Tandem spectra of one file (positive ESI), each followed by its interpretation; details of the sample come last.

{"SpectrumId": 1, "Pepmass": 524.3705, "PrecursorCharge": "1+", "ms2": [[79.918,4],[86.097,24,"C5H12N+"],[104.107,81,"C5H14NO+"],[125.000,4,"C2H6O4P+"],[166.945,4],[184.073,100,"C5H15NO4P+"],[255.780,4],[376.445,4],[524.370,5,"C26H55NO7P+ (precursor)"]]}
ID: lysophosphatidylcholine; LPC 18:0; C26H54NO7P; [M+H]+. The spectrum gives chain length, not branching or attachment site. Retention time: 6.9 min.

{"SpectrumId": 2, "Pepmass": 191.1541, "PrecursorCharge": "1+", "ms2": [[134.096,3],[148.112,100,"C10H14N+"],[149.116,3],[162.153,2],[174.128,13,"C12H16N+"],[191.154,89,"C12H19N2+ (precursor)"]]}
ID: Likely formula C12H18N2 ([M+H]+, ion C12H19N2+). Retention time: 11.7 min.

{"SpectrumId": 3, "Pepmass": 466.3300, "PrecursorCharge": "1+", "ms2": [[58.065,3],[81.108,3],[83.086,4],[84.081,12,"C5H10N+"],[96.088,3],[155.011,4,"C3H8O5P+"],[237.734,4],[288.875,3],[289.819,3],[294.315,100,"C20H40N+"],[295.319,13],[312.325,35,"C20H42NO+"],[313.328,3],[392.292,4,"C20H43NO4P+"],[430.824,3],[448.318,15,"C23H47NO5P+"],[466.329,22,"C23H49NO6P+ (precursor)"]]}
ID: Likely formula C23H48NO6P ([M+H]+, ion C23H49NO6P+). Likely class: Glycerophospholipids. Retention time: 7.0 min.
Possible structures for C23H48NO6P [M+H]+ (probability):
9% CCCCCCCCC=CCCCCCCCCNCCOP(=O)(O)OCC(O)CO (in silico)
91% not listed

{"SpectrumId": 4, "Pepmass": 230.1393, "PrecursorCharge": "1+", "ms2": [[53.996,1],[58.065,2,"C3H8N+"],[61.035,1],[77.074,1],[107.060,5,"C6H7N2+"],[120.861,1],[124.087,6,"C6H10N3+"],[143.126,1],[148.087,21,"C8H10N3+"],[149.071,3],[149.082,3,"C7H9N4+"],[172.087,2,"C10H10N3+"],[184.205,1],[187.123,1],[188.118,1,"C11H14N3+"],[189.114,11,"C10H13N4+"],[190.096,2],[213.113,2,"C12H13N4+"],[230.140,100,"C12H16N5+ (precursor)"]]}
ID: Composition C12H16N5+; not identified further. Likely class: Diazines. Retention time: 11.8 min.

{"SpectrumId": 5, "Pepmass": 253.2522, "PrecursorCharge": "1+", "ms2": [[55.055,6,"C4H7+"],[57.070,84,"C4H9+"],[62.043,4],[67.055,25,"C5H7+"],[69.070,11,"C5H9+"],[71.086,100,"C5H11+"],[73.065,5,"C4H9O+"],[81.070,57,"C6H9+"],[83.086,8,"C6H11+"],[87.881,5],[95.086,32,"C7H11+"],[97.101,8,"C7H13+"],[109.102,28,"C8H13+"],[111.952,5],[123.117,36,"C9H15+"],[124.121,5],[141.127,57,"C9H17O+"],[169.159,6,"C11H21O+"],[253.253,24,"C17H33O+ (precursor)"]]}
ID: Composition C17H33O+; not identified further. Likely class: Fatty Acyls. Retention time: 7.1 min.

{"SpectrumId": 6, "Pepmass": 109.0759, "PrecursorCharge": "1+", "ms2": [[65.039,1,"C5H5+"],[68.050,5,"C4H6N+"],[69.045,3,"C3H5N2+"],[82.065,1,"C5H8N+"],[109.076,100,"C6H9N2+ (precursor)"]]}
ID: Composition C6H9N2+; not identified further. Retention time: 11.7 min.

{"SpectrumId": 7, "Pepmass": 455.3341, "PrecursorCharge": "1+", "ms2": [[115.037,42,"C3H8NaO3+"],[363.286,3,"C21H40NaO3+"],[410.498,1],[455.334,100,"C24H48NaO6+ (precursor)"]]}
ID: Composition C24H48NaO6+; not identified further. Retention time: 7.0 min.

{"SpectrumId": 8, "Pepmass": 265.2523, "PrecursorCharge": "1+", "ms2": [[55.055,19,"C4H7+"],[57.070,20,"C4H9+"],[67.055,23,"C5H7+"],[69.070,56,"C5H9+"],[71.086,8,"C5H11+"],[79.055,6,"C6H7+"],[81.070,27,"C6H9+"],[83.085,43,"C6H11+"],[93.070,8,"C7H9+"],[95.086,45,"C7H11+"],[97.101,43,"C7H13+"],[107.086,17,"C8H11+"],[109.101,30,"C8H13+"],[111.117,17,"C8H15+"],[121.101,26,"C9H13+"],[123.117,8,"C9H15+"],[135.117,23,"C10H15+"],[149.132,17,"C11H17+"],[163.148,15,"C12H19+"],[191.179,6,"C14H23+"],[247.242,47,"C18H31+"],[265.252,100,"C18H33O+ (precursor)"]]}
ID: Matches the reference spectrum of FA 18:1: C18H34O2, ion [M+H-H2O]+. (fatty acid). Retention time: 7.0 min.

{"SpectrumId": 9, "Pepmass": 192.1743, "PrecursorCharge": "1+", "ms2": [[50.953,1],[65.931,2],[131.918,2],[148.112,11,"C10H14N+"],[149.115,2],[192.175,100,"C13H22N+ (precursor)"]]}
ID: Composition C13H22N+; not identified further. Retention time: 9.4 min.

{"SpectrumId": 10, "Pepmass": 170.1537, "PrecursorCharge": "1+", "ms2": [[55.055,6,"C4H7+"],[58.066,1],[60.045,19,"C2H6NO+"],[62.982,3],[69.070,38,"C5H9+"],[72.045,7,"C3H6NO+"],[72.081,2],[83.085,7,"C6H11+"],[88.968,2],[89.071,18],[92.049,6],[93.057,3],[97.101,6,"C7H13+"],[99.069,1],[111.117,13,"C8H15+"],[128.143,100,"C8H18N+"],[128.951,14],[129.147,7],[146.962,7],[150.842,2],[170.154,56,"C10H20NO+ (precursor)"]]}
ID: Composition C10H20NO+; not identified further. Retention time: 11.8 min.

{"SpectrumId": 11, "Pepmass": 125.0820, "PrecursorCharge": "1+", "ms2": [[78.011,2],[83.060,5,"C4H7N2+"],[84.044,3],[84.056,9,"C3H6N3+"],[92.981,2],[107.060,3],[116.971,2],[125.082,100,"C5H9N4+ (precursor)"]]}
ID: Composition C5H9N4+; not identified further. Retention time: 11.0 min.

{"SpectrumId": 12, "Pepmass": 192.1744, "PrecursorCharge": "1+", "ms2": [[71.929,1],[131.879,1],[148.112,23,"C10H14N+"],[149.116,7],[169.991,2],[174.127,2],[192.174,100,"C13H22N+ (precursor)"]]}
ID: Composition C13H22N+; not identified further. Retention time: 8.9 min.

{"SpectrumId": 13, "Pepmass": 165.1133, "PrecursorCharge": "1+", "ms2": [[59.061,1],[66.034,5,"C4H4N+"],[67.029,1],[82.065,1],[83.060,68,"C4H7N2+"],[84.064,1],[107.060,25,"C6H7N2+"],[115.964,1],[123.091,7,"C7H11N2+"],[124.087,41,"C6H10N3+"],[125.071,5],[125.082,14,"C5H9N4+"],[142.967,12],[147.091,5],[148.087,80,"C8H10N3+"],[149.070,1],[149.082,3,"C7H9N4+"],[149.091,2],[165.113,100,"C8H13N4+ (precursor)"]]}
ID: Composition C8H13N4+; not identified further. Retention time: 11.8 min.

{"SpectrumId": 14, "Pepmass": 189.1132, "PrecursorCharge": "1+", "ms2": [[73.028,1],[80.050,1],[97.985,1],[107.060,11,"C6H7N2+"],[108.056,1,"C5H6N3+"],[111.970,1],[123.964,1],[131.060,1,"C8H7N2+"],[147.092,3,"C9H11N2+"],[148.087,18,"C8H10N3+"],[148.112,1],[149.071,3],[149.082,6,"C7H9N4+"],[149.092,1],[161.107,1],[162.102,1,"C9H12N3+"],[172.087,24,"C10H10N3+"],[173.081,1],[173.106,1],[174.115,1],[189.113,100,"C10H13N4+ (precursor)"]]}
ID: Composition C10H13N4+; not identified further. May be an in-source fragment. Retention time: 11.8 min.

{"SpectrumId": 15, "Pepmass": 190.1588, "PrecursorCharge": "1+", "ms2": [[55.032,1],[80.948,2],[148.112,18,"C10H14N+"],[148.158,1],[149.023,6],[174.114,2],[174.128,1,"C12H16N+"],[190.159,100,"C13H20N+ (precursor)"]]}
ID: Composition C13H20N+; not identified further. Retention time: 9.1 min.
Possible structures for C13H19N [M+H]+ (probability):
4% 3,3-dimethyl-6-propan-2-yl-1,2-dihydroindole, CC(C)c1ccc2c(c1)NCC2(C)C
4% 2-methyl-8-propan-2-yl-1,2,3,4-tetrahydroquinoline, CC1CCc2cccc(C(C)C)c2N1
4% 3,3-dimethyl-7-propan-2-yl-1,2-dihydroindole, CC(C)c1cccc2c1NCC2(C)C
88% not listed

{"SpectrumId": 16, "Pepmass": 245.2261, "PrecursorCharge": "1+", "ms2": [[57.070,7,"C4H9+"],[67.055,11,"C5H7+"],[79.054,9,"C6H7+"],[81.070,20,"C6H9+"],[91.054,12,"C7H7+"],[93.070,16,"C7H9+"],[95.085,19,"C7H11+"],[105.070,17,"C8H9+"],[107.085,10,"C8H11+"],[109.101,8,"C8H13+"],[119.085,19,"C9H11+"],[121.101,17,"C9H13+"],[123.117,8,"C9H15+"],[133.101,31,"C10H13+"],[135.117,13,"C10H15+"],[147.117,24,"C11H15+"],[149.132,14,"C11H17+"],[161.132,26,"C12H17+"],[163.148,12,"C12H19+"],[175.148,21,"C13H19+"],[189.163,13,"C14H21+"],[245.226,100,"C18H29+ (precursor)"]]}
ID: Composition C18H29+; not identified further. Retention time: 7.9 min.

{"SpectrumId": 17, "Pepmass": 190.1589, "PrecursorCharge": "1+", "ms2": [[55.934,2],[74.006,2],[148.112,31,"C10H14N+"],[149.023,13],[174.128,4,"C12H16N+"],[181.786,2],[190.159,100,"C13H20N+ (precursor)"]]}
ID: Composition C13H20N+; not identified further. Retention time: 8.2 min.
Possible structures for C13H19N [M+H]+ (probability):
4% 3,3-dimethyl-6-propan-2-yl-1,2-dihydroindole, CC(C)c1ccc2c(c1)NCC2(C)C
4% 2-methyl-8-propan-2-yl-1,2,3,4-tetrahydroquinoline, CC1CCc2cccc(C(C)C)c2N1
4% 3,3-dimethyl-7-propan-2-yl-1,2-dihydroindole, CC(C)c1cccc2c1NCC2(C)C
88% not listed

{"SpectrumId": 18, "Pepmass": 176.1432, "PrecursorCharge": "1+", "ms2": [[93.070,4,"C7H9+"],[107.049,4],[121.101,4,"C9H13+"],[122.082,4],[134.096,33,"C9H12N+"],[135.045,5],[143.043,5],[159.979,4],[176.143,100,"C12H18N+ (precursor)"]]}
ID: Composition C12H18N+; not identified further. Retention time: 7.0 min.

{"SpectrumId": 19, "Pepmass": 201.1383, "PrecursorCharge": "1+", "ms2": [[64.978,2],[117.013,1],[172.099,2,"C11H12N2+•"],[186.115,2,"C12H14N2+•"],[201.138,100,"C13H17N2+ (precursor)"]]}
ID: Likely formula C13H16N2 ([M+H]+, ion C13H17N2+). Retention time: 9.1 min.

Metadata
Sample origin: Rattus
Mass spectrometer: Q Exactive
Preparation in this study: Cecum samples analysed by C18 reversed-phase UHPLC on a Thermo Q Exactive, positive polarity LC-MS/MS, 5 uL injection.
Material: cecum
Method: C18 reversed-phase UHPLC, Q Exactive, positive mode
Dataset: SEED - Rat Cecum
Tags: SEED, CMI, rat, cecum
